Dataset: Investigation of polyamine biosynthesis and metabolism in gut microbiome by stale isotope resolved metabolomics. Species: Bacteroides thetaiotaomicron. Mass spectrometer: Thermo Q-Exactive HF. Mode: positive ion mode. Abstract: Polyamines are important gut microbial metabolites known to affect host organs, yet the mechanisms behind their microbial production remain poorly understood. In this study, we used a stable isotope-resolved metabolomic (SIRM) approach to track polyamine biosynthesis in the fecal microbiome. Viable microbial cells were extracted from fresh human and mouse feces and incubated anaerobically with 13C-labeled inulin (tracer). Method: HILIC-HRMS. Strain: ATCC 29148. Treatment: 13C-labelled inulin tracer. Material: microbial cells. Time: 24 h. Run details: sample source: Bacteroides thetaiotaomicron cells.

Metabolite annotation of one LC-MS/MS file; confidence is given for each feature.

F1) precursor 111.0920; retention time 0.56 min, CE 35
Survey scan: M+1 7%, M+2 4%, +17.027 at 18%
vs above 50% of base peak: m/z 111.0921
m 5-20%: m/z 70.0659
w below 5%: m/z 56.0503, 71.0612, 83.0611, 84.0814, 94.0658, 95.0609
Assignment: Composition C6H11N2+; not identified further.
Peak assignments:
- 70.0659: C4H8N+
- 71.0612: C3H7N2+
- 83.0611: C4H7N2+
- 84.0814: C5H10N+
- 94.0658: C6H8N+
- 95.0609: C5H7N2+
- 111.0921: C6H11N2+ (precursor)

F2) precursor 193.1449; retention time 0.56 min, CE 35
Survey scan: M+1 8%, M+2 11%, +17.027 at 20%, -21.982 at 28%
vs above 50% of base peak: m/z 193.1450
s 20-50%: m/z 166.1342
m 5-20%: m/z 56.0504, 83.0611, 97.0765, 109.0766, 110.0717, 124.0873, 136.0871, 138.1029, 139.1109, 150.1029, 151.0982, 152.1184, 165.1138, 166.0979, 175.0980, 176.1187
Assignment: Composition C10H17N4+; not identified further. This ion alone may not settle the call.
Peak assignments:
- 56.0504: C3H6N+
- 83.0611: C4H7N2+
- 97.0765: C5H9N2+
- 109.0766: C6H9N2+
- 110.0717: C5H8N3+
- 124.0873: C6H10N3+
- 136.0871: C7H10N3+
- 138.1029: C7H12N3+
- 150.1029: C8H12N3+
- 151.0982: C7H11N4+
- 152.1184: C8H14N3+
- 165.1138: C8H13N4+
- 166.1342: C9H16N3+
- 176.1187: C10H14N3+
- 193.1450: C10H17N4+ (precursor)

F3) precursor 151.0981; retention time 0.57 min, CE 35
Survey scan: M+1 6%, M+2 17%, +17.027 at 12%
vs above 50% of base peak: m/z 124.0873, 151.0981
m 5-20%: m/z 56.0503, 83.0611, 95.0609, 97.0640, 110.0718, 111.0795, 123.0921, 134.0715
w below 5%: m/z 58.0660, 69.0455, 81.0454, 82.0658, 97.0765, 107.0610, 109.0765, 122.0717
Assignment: Composition C7H11N4+; not identified further.
Peak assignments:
- 56.0503: C3H6N+
- 58.0660: C3H8N+
- 69.0455: C3H5N2+
- 81.0454: C4H5N2+
- 82.0658: C5H8N+
- 83.0611: C4H7N2+
- 95.0609: C5H7N2+
- 97.0765: C5H9N2+
- 107.0610: C6H7N2+
- 109.0765: C6H9N2+
- 110.0718: C5H8N3+
- 122.0717: C6H8N3+
- 124.0873: C6H10N3+
- 134.0715: C7H8N3+
- 151.0981: C7H11N4+ (precursor)

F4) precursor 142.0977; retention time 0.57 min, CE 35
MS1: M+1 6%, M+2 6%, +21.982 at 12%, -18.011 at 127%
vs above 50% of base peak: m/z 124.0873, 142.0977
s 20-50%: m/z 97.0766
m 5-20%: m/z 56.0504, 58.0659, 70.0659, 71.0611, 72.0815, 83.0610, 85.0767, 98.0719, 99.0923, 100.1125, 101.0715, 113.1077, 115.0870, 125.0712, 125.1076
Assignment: Composition C6H12N3O+; not identified further.
Peak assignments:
- 56.0504: C3H6N+
- 58.0659: C3H8N+
- 70.0659: C4H8N+
- 71.0611: C3H7N2+
- 72.0815: C4H10N+
- 83.0610: C4H7N2+
- 85.0767: C4H9N2+
- 97.0766: C5H9N2+
- 98.0719: C4H8N3+
- 99.0923: C5H11N2+
- 101.0715: C4H9N2O+
- 115.0870: C5H11N2O+
- 124.0873: C6H10N3+
- 125.0712: C6H9N2O+
- 142.0977: C6H12N3O+ (precursor)

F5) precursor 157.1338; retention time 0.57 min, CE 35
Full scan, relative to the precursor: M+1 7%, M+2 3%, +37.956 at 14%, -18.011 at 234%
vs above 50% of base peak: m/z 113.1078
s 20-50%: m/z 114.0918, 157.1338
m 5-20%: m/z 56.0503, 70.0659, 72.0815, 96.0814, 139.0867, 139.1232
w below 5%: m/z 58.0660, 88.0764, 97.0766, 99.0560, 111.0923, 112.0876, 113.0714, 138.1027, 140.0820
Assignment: Composition C8H17N2O+; not identified further.
Peak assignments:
- 56.0503: C3H6N+
- 58.0660: C3H8N+
- 70.0659: C4H8N+
- 72.0815: C4H10N+
- 88.0764: C4H10NO+
- 96.0814: C6H10N+
- 97.0766: C5H9N2+
- 111.0923: C6H11N2+
- 113.0714: C5H9N2O+
- 113.1078: C6H13N2+
- 114.0918: C6H12NO+
- 139.1232: C8H15N2+
- 157.1338: C8H17N2O+ (precursor)

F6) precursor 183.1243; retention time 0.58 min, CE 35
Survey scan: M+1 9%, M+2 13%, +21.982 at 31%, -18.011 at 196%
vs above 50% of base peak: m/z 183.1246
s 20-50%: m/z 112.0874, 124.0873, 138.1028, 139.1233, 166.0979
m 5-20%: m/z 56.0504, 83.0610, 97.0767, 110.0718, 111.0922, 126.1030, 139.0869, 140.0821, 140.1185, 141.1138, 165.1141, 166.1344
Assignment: Likely formula C8H14N4O ([M+H]+, ion C8H15N4O+).
Peak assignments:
- 56.0504: C3H6N+
- 83.0610: C4H7N2+
- 97.0767: C5H9N2+
- 110.0718: C5H8N3+
- 111.0922: C6H11N2+
- 112.0874: C5H10N3+
- 124.0873: C6H10N3+
- 126.1030: C6H12N3+
- 138.1028: C7H12N3+
- 139.0869: C7H11N2O+
- 140.0821: C6H10N3O+
- 140.1185: C7H14N3+
- 141.1138: C6H13N4+
- 165.1141: C8H13N4+
- 166.0979: C8H12N3O+
- 183.1246: C8H15N4O+ (precursor)
Possible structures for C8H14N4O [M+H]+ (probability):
- CC(=O)NN(C)CCc1cnc[nH]1 (in silico) 0.10
- something else 0.90

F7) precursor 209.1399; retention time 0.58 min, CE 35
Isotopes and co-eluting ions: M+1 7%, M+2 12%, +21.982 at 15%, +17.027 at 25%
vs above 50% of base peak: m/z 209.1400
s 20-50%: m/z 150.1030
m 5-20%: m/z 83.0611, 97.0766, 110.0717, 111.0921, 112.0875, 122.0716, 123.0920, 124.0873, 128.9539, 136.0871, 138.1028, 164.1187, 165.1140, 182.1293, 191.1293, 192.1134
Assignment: Best ion formula, uncertain: C10H17N4O+. This ion alone may not settle the call.
Peak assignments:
- 83.0611: C4H7N2+
- 97.0766: C5H9N2+
- 110.0717: C5H8N3+
- 111.0921: C6H11N2+
- 112.0875: C5H10N3+
- 122.0716: C6H8N3+
- 123.0920: C7H11N2+
- 124.0873: C6H10N3+
- 136.0871: C7H10N3+
- 138.1028: C7H12N3+
- 150.1030: C8H12N3+
- 164.1187: C9H14N3+
- 165.1140: C8H13N4+
- 182.1293: C9H16N3O+
- 191.1293: C10H15N4+
- 192.1134: C10H14N3O+
- 209.1400: C10H17N4O+ (precursor)

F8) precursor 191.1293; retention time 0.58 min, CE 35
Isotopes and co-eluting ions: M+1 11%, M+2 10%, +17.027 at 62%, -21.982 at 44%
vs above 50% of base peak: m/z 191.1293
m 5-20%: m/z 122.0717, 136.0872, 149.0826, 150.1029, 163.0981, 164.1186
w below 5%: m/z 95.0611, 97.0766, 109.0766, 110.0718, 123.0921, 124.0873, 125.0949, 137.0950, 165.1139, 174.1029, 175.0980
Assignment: Best ion formula, uncertain: C10H15N4+. May be an in-source fragment of F7.
Peak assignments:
- 95.0611: C5H7N2+
- 97.0766: C5H9N2+
- 109.0766: C6H9N2+
- 110.0718: C5H8N3+
- 122.0717: C6H8N3+
- 123.0921: C7H11N2+
- 124.0873: C6H10N3+
- 136.0872: C7H10N3+
- 137.0950: C7H11N3+•
- 149.0826: C7H9N4+
- 150.1029: C8H12N3+
- 163.0981: C8H11N4+
- 164.1186: C9H14N3+
- 165.1139: C8H13N4+
- 174.1029: C10H12N3+
- 175.0980: C9H11N4+
- 191.1293: C10H15N4+ (precursor)

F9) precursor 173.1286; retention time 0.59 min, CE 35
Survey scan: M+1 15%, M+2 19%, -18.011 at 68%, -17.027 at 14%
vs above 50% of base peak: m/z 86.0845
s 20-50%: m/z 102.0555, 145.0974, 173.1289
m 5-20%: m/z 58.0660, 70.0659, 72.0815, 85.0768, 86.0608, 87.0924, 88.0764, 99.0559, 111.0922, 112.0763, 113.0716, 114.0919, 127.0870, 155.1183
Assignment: Likely formula C8H16N2O2 ([M+H]+, ion C8H17N2O2+).
Peak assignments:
- 58.0660: C3H8N+
- 70.0659: C4H8N+
- 72.0815: C4H10N+
- 85.0768: C4H9N2+
- 86.0608: C4H8NO+
- 87.0924: C4H11N2+
- 88.0764: C4H10NO+
- 99.0559: C4H7N2O+
- 102.0555: C4H8NO2+
- 111.0922: C6H11N2+
- 112.0763: C6H10NO+
- 113.0716: C5H9N2O+
- 114.0919: C6H12NO+
- 127.0870: C6H11N2O+
- 145.0974: C6H13N2O2+
- 155.1183: C8H15N2O+
- 173.1289: C8H17N2O2+ (precursor)

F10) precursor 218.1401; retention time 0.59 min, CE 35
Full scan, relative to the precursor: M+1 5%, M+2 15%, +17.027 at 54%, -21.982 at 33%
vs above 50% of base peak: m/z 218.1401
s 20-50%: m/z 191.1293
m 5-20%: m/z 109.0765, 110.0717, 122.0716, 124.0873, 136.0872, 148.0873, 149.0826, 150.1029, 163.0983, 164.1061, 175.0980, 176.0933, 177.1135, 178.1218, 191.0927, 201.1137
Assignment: Composition C11H16N5+; not identified further. This ion alone may not settle the call.
Peak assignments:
- 109.0765: C6H9N2+
- 110.0717: C5H8N3+
- 122.0716: C6H8N3+
- 124.0873: C6H10N3+
- 136.0872: C7H10N3+
- 148.0873: C8H10N3+
- 149.0826: C7H9N4+
- 150.1029: C8H12N3+
- 163.0983: C8H11N4+
- 164.1061: C8H12N4+•
- 175.0980: C9H11N4+
- 176.0933: C8H10N5+
- 178.1218: C9H14N4+•
- 191.1293: C10H15N4+
- 201.1137: C11H13N4+
- 218.1401: C11H16N5+ (precursor)

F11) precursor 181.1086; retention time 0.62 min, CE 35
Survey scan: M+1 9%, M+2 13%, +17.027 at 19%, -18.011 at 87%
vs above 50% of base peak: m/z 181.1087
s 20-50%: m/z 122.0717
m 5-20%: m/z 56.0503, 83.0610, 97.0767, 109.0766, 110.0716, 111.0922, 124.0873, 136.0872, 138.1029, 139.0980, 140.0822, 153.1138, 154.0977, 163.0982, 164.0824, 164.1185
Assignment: Composition C8H13N4O+; not identified further.
Peak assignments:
- 56.0503: C3H6N+
- 83.0610: C4H7N2+
- 97.0767: C5H9N2+
- 109.0766: C6H9N2+
- 110.0716: C5H8N3+
- 111.0922: C6H11N2+
- 122.0717: C6H8N3+
- 124.0873: C6H10N3+
- 136.0872: C7H10N3+
- 138.1029: C7H12N3+
- 139.0980: C6H11N4+
- 140.0822: C6H10N3O+
- 153.1138: C7H13N4+
- 154.0977: C7H12N3O+
- 163.0982: C8H11N4+
- 164.0824: C8H10N3O+
- 181.1087: C8H13N4O+ (precursor)

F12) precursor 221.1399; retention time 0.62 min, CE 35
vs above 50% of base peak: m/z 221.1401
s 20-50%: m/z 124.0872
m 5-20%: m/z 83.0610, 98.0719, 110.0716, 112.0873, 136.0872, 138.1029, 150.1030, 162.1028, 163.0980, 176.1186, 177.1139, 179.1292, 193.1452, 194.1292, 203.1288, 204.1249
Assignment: Composition C11H17N4O+; not identified further. This ion alone may not settle the call.
Peak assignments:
- 83.0610: C4H7N2+
- 98.0719: C4H8N3+
- 110.0716: C5H8N3+
- 112.0873: C5H10N3+
- 124.0872: C6H10N3+
- 136.0872: C7H10N3+
- 138.1029: C7H12N3+
- 150.1030: C8H12N3+
- 162.1028: C9H12N3+
- 163.0980: C8H11N4+
- 176.1186: C10H14N3+
- 179.1292: C9H15N4+
- 193.1452: C10H17N4+
- 194.1292: C10H16N3O+
- 221.1401: C11H17N4O+ (precursor)

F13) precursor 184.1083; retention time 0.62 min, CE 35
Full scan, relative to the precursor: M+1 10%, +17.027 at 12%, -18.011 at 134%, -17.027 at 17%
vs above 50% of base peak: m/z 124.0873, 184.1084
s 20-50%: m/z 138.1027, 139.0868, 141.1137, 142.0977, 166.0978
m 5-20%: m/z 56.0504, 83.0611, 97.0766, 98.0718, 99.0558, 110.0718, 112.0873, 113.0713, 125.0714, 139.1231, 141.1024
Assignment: Composition C8H14N3O2+; not identified further.
Peak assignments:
- 56.0504: C3H6N+
- 83.0611: C4H7N2+
- 97.0766: C5H9N2+
- 98.0718: C4H8N3+
- 99.0558: C4H7N2O+
- 110.0718: C5H8N3+
- 112.0873: C5H10N3+
- 113.0713: C5H9N2O+
- 124.0873: C6H10N3+
- 125.0714: C6H9N2O+
- 138.1027: C7H12N3+
- 139.0868: C7H11N2O+
- 141.1024: C7H13N2O+
- 142.0977: C6H12N3O+
- 166.0978: C8H12N3O+
- 184.1084: C8H14N3O2+ (precursor)

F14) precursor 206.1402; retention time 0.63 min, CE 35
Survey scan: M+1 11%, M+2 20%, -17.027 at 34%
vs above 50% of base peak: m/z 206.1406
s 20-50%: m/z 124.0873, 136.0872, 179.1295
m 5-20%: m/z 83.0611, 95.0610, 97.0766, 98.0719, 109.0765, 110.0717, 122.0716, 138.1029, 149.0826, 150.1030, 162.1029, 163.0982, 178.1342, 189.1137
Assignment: Best ion formula, uncertain: C10H16N5+.
Peak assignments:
- 83.0611: C4H7N2+
- 95.0610: C5H7N2+
- 97.0766: C5H9N2+
- 98.0719: C4H8N3+
- 109.0765: C6H9N2+
- 110.0717: C5H8N3+
- 122.0716: C6H8N3+
- 124.0873: C6H10N3+
- 136.0872: C7H10N3+
- 138.1029: C7H12N3+
- 149.0826: C7H9N4+
- 150.1030: C8H12N3+
- 162.1029: C9H12N3+
- 163.0982: C8H11N4+
- 179.1295: C9H15N4+
- 189.1137: C10H13N4+
- 206.1406: C10H16N5+ (precursor)

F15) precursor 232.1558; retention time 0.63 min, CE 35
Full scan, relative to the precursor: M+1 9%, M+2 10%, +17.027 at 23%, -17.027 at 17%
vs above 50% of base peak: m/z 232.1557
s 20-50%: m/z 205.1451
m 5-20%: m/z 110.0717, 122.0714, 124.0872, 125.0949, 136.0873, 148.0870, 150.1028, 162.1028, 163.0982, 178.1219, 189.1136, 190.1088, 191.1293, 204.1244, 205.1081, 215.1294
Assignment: Best ion formula, uncertain: C12H18N5+. This ion alone may not settle the call.
Peak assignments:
- 110.0717: C5H8N3+
- 122.0714: C6H8N3+
- 124.0872: C6H10N3+
- 136.0873: C7H10N3+
- 148.0870: C8H10N3+
- 150.1028: C8H12N3+
- 162.1028: C9H12N3+
- 163.0982: C8H11N4+
- 178.1219: C9H14N4+•
- 189.1136: C10H13N4+
- 190.1088: C9H12N5+
- 191.1293: C10H15N4+
- 204.1244: C10H14N5+
- 205.1451: C11H17N4+
- 215.1294: C12H15N4+
- 232.1557: C12H18N5+ (precursor)

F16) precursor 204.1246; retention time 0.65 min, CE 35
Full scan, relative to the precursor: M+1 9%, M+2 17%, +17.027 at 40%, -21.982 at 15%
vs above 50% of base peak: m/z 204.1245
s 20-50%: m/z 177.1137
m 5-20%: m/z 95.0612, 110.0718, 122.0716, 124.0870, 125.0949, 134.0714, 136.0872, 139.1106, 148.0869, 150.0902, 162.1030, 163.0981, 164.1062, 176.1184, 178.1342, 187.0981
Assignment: Composition C10H14N5+; not identified further.
Peak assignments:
- 95.0612: C5H7N2+
- 110.0718: C5H8N3+
- 122.0716: C6H8N3+
- 124.0870: C6H10N3+
- 134.0714: C7H8N3+
- 136.0872: C7H10N3+
- 148.0869: C8H10N3+
- 150.0902: C7H10N4+•
- 162.1030: C9H12N3+
- 163.0981: C8H11N4+
- 164.1062: C8H12N4+•
- 187.0981: C10H11N4+
- 204.1245: C10H14N5+ (precursor)

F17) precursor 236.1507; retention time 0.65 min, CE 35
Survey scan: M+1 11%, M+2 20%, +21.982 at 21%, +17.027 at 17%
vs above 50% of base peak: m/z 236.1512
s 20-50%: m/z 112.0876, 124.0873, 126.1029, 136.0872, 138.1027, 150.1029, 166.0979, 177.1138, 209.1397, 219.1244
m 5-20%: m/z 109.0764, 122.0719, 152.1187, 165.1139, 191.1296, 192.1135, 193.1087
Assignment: Best ion formula, uncertain: C11H18N5O+. This ion alone may not settle the call.
Peak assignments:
- 109.0764: C6H9N2+
- 112.0876: C5H10N3+
- 122.0719: C6H8N3+
- 124.0873: C6H10N3+
- 126.1029: C6H12N3+
- 136.0872: C7H10N3+
- 138.1027: C7H12N3+
- 150.1029: C8H12N3+
- 152.1187: C8H14N3+
- 165.1139: C8H13N4+
- 166.0979: C8H12N3O+
- 191.1296: C10H15N4+
- 192.1135: C10H14N3O+
- 193.1087: C9H13N4O+
- 209.1397: C10H17N4O+
- 219.1244: C11H15N4O+
- 236.1512: C11H18N5O+ (precursor)

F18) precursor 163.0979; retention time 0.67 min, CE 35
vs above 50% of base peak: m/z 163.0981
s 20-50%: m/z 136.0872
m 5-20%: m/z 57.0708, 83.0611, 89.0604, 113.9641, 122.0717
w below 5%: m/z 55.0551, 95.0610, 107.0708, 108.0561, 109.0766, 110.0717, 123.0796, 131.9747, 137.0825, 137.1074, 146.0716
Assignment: Composition C8H11N4+; not identified further. This ion alone may not settle the call.
Peak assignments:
- 55.0551: C4H7+
- 57.0708: C4H9+
- 83.0611: C4H7N2+
- 95.0610: C5H7N2+
- 108.0561: C5H6N3+
- 109.0766: C6H9N2+
- 110.0717: C5H8N3+
- 122.0717: C6H8N3+
- 123.0796: C6H9N3+•
- 136.0872: C7H10N3+
- 137.0825: C6H9N4+
- 146.0716: C8H8N3+
- 163.0981: C8H11N4+ (precursor)

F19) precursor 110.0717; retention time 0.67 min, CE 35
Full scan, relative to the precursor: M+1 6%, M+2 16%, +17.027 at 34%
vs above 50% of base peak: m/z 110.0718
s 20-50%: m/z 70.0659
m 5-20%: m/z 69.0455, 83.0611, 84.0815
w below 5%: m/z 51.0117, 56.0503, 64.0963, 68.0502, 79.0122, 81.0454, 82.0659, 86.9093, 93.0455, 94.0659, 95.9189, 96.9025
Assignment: Composition C5H8N3+; not identified further.
Peak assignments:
- 56.0503: C3H6N+
- 68.0502: C4H6N+
- 69.0455: C3H5N2+
- 70.0659: C4H8N+
- 81.0454: C4H5N2+
- 83.0611: C4H7N2+
- 93.0455: C5H5N2+
- 110.0718: C5H8N3+ (precursor)

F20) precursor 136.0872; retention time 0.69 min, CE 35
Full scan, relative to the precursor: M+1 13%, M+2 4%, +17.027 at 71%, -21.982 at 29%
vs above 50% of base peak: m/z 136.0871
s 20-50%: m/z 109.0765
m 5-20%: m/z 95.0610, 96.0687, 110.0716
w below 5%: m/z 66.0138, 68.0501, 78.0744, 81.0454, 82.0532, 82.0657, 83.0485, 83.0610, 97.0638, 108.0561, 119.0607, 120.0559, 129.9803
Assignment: Composition C7H10N3+; not identified further.
Peak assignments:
- 68.0501: C4H6N+
- 81.0454: C4H5N2+
- 82.0657: C5H8N+
- 83.0610: C4H7N2+
- 95.0610: C5H7N2+
- 108.0561: C5H6N3+
- 109.0765: C6H9N2+
- 110.0716: C5H8N3+
- 119.0607: C7H7N2+
- 120.0559: C6H6N3+
- 136.0871: C7H10N3+ (precursor)

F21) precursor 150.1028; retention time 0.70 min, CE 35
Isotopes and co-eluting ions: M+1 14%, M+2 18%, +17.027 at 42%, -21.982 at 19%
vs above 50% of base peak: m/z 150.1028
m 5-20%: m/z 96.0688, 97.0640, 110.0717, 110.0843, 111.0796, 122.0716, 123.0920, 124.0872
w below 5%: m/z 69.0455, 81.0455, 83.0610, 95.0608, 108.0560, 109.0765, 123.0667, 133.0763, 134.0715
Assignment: Composition C8H12N3+; not identified further.
Peak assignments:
- 69.0455: C3H5N2+
- 81.0455: C4H5N2+
- 83.0610: C4H7N2+
- 95.0608: C5H7N2+
- 108.0560: C5H6N3+
- 109.0765: C6H9N2+
- 110.0717: C5H8N3+
- 122.0716: C6H8N3+
- 123.0920: C7H11N2+
- 124.0872: C6H10N3+
- 133.0763: C8H9N2+
- 134.0715: C7H8N3+
- 150.1028: C8H12N3+ (precursor)

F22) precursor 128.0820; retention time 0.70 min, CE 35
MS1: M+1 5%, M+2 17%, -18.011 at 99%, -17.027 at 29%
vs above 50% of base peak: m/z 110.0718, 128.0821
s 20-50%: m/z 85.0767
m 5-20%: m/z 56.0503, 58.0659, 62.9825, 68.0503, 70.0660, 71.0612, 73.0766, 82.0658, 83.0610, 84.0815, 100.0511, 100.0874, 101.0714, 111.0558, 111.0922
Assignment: Composition C5H10N3O+; not identified further.
Peak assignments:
- 56.0503: C3H6N+
- 58.0659: C3H8N+
- 68.0503: C4H6N+
- 70.0660: C4H8N+
- 71.0612: C3H7N2+
- 73.0766: C3H9N2+
- 83.0610: C4H7N2+
- 85.0767: C4H9N2+
- 100.0511: C3H6N3O+
- 100.0874: C4H10N3+
- 101.0714: C4H9N2O+
- 110.0718: C5H8N3+
- 111.0558: C5H7N2O+
- 128.0821: C5H10N3O+ (precursor)

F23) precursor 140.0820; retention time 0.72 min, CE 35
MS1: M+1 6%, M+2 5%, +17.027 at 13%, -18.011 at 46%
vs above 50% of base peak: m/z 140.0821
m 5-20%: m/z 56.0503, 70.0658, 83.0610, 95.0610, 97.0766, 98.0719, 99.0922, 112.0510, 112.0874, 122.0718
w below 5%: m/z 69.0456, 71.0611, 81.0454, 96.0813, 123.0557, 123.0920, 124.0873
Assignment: Composition C6H10N3O+; not identified further.
Peak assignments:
- 56.0503: C3H6N+
- 69.0456: C3H5N2+
- 70.0658: C4H8N+
- 71.0611: C3H7N2+
- 81.0454: C4H5N2+
- 83.0610: C4H7N2+
- 95.0610: C5H7N2+
- 97.0766: C5H9N2+
- 98.0719: C4H8N3+
- 112.0510: C4H6N3O+
- 112.0874: C5H10N3+
- 122.0718: C6H8N3+
- 123.0557: C6H7N2O+
- 140.0821: C6H10N3O+ (precursor)

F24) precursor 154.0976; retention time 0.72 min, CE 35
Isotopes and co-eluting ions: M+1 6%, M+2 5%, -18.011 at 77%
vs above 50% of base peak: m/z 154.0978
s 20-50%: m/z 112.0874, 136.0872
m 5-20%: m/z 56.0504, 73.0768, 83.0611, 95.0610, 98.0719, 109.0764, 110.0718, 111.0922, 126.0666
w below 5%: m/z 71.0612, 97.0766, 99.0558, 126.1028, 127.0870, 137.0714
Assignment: Composition C7H12N3O+; not identified further.
Peak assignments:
- 56.0504: C3H6N+
- 71.0612: C3H7N2+
- 73.0768: C3H9N2+
- 83.0611: C4H7N2+
- 95.0610: C5H7N2+
- 97.0766: C5H9N2+
- 98.0719: C4H8N3+
- 99.0558: C4H7N2O+
- 109.0764: C6H9N2+
- 110.0718: C5H8N3+
- 111.0922: C6H11N2+
- 112.0874: C5H10N3+
- 126.0666: C5H8N3O+
- 126.1028: C6H12N3+
- 127.0870: C6H11N2O+
- 136.0872: C7H10N3+
- 137.0714: C7H9N2O+
- 154.0978: C7H12N3O+ (precursor)

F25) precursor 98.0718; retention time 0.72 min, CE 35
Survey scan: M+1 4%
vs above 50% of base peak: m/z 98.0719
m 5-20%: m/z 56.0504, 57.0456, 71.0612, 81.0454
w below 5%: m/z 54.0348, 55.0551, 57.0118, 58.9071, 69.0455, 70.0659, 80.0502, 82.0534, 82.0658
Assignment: Composition C4H8N3+; not identified further.
Peak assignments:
- 54.0348: C3H4N+
- 56.0504: C3H6N+
- 57.0456: C2H5N2+
- 69.0455: C3H5N2+
- 71.0612: C3H7N2+
- 81.0454: C4H5N2+
- 98.0719: C4H8N3+ (precursor)

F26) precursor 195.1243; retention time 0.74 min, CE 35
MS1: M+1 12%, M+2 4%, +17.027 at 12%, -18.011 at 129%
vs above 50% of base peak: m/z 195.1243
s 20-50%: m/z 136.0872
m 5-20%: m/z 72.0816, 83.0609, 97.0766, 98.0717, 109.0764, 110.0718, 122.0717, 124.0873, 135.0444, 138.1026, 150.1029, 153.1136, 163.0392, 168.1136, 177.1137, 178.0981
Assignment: Best ion formula, uncertain: C9H15N4O+.
Peak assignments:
- 72.0816: C4H10N+
- 83.0609: C4H7N2+
- 97.0766: C5H9N2+
- 98.0717: C4H8N3+
- 109.0764: C6H9N2+
- 110.0718: C5H8N3+
- 122.0717: C6H8N3+
- 124.0873: C6H10N3+
- 136.0872: C7H10N3+
- 138.1026: C7H12N3+
- 150.1029: C8H12N3+
- 153.1136: C7H13N4+
- 168.1136: C8H14N3O+
- 178.0981: C9H12N3O+
- 195.1243: C9H15N4O+ (precursor)

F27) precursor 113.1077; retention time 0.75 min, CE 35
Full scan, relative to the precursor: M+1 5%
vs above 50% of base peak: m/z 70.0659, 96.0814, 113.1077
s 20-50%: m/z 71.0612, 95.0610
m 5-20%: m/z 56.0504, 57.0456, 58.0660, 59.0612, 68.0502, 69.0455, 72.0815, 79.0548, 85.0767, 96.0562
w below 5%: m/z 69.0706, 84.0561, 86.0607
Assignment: Likely formula C6H12N2 ([M+H]+, ion C6H13N2+).
Peak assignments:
- 56.0504: C3H6N+
- 57.0456: C2H5N2+
- 58.0660: C3H8N+
- 59.0612: C2H7N2+
- 68.0502: C4H6N+
- 69.0455: C3H5N2+
- 70.0659: C4H8N+
- 71.0612: C3H7N2+
- 72.0815: C4H10N+
- 85.0767: C4H9N2+
- 96.0814: C6H10N+
- 113.1077: C6H13N2+ (precursor)

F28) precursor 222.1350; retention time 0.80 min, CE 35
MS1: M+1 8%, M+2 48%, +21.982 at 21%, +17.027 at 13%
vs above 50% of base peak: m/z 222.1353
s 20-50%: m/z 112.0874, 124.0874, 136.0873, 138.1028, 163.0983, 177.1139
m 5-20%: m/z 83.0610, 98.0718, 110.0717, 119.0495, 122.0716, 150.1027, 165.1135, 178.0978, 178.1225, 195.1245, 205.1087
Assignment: Composition C10H16N5O+; not identified further. This ion alone may not settle the call.
Peak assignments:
- 83.0610: C4H7N2+
- 98.0718: C4H8N3+
- 110.0717: C5H8N3+
- 112.0874: C5H10N3+
- 122.0716: C6H8N3+
- 124.0874: C6H10N3+
- 136.0873: C7H10N3+
- 138.1028: C7H12N3+
- 150.1027: C8H12N3+
- 163.0983: C8H11N4+
- 165.1135: C8H13N4+
- 178.0978: C9H12N3O+
- 178.1225: C9H14N4+•
- 195.1245: C9H15N4O+
- 205.1087: C10H13N4O+
- 222.1353: C10H16N5O+ (precursor)

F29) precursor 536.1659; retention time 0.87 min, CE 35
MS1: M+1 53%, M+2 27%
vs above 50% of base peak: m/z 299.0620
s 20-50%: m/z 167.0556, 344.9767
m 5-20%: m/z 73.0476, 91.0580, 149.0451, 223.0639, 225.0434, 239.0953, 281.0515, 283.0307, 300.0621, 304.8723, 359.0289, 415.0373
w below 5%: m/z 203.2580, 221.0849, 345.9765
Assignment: Unknown.
